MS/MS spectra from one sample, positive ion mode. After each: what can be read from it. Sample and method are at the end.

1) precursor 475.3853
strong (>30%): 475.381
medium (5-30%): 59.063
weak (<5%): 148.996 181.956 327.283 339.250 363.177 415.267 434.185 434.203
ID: Unassigned. RT = 3.2 min

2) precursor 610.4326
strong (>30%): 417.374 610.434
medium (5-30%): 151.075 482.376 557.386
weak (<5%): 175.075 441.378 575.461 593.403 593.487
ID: Ion C34H60NO8+, likely [M+NH4]+ of C34H56O8; structure open. Class: Prenol lipids. RT = 3.0 min.
Ranked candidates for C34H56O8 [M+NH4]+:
- Cc1c(OC2OC(C(=O)O)C(O)C(O)C2O)cc2c(c1C)OC(C)(CCCC(C)CCCC(C)CCCC(C)C)CC2 (in silico): 19%
- not listed: 81%

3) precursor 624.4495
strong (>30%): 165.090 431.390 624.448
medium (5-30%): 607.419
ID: Ion C35H62NO8+, likely [M+NH4]+ of C35H58O8; structure open. Class: Prenol lipids. RT = 3.2 min.
Ranked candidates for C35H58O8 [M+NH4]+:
- Cc1c(C)c2c(c(C)c1OC1OC(C(=O)O)C(O)C(O)C1O)CCC(C)(CCCC(C)CCCC(C)CCCC(C)C)O2 (in silico): 23%
- not listed: 77%

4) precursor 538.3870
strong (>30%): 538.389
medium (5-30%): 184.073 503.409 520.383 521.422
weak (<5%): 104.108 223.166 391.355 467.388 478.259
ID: Level 3: LPC 19:0 | C27H56NO7P | [M+H]+. RT = 3.0 min

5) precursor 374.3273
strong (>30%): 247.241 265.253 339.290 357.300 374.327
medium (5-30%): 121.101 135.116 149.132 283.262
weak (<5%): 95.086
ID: [M+NH4]+ of MG 18:1, C21H40O4. RT = 3.0 min

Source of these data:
Species: Homo sapiens
Sample metadata: treatment: subcutaneous leptin; material: serum; clinical group: fatty liver disease (NAFLD); time: baseline; method: positive mode QTOF
Title: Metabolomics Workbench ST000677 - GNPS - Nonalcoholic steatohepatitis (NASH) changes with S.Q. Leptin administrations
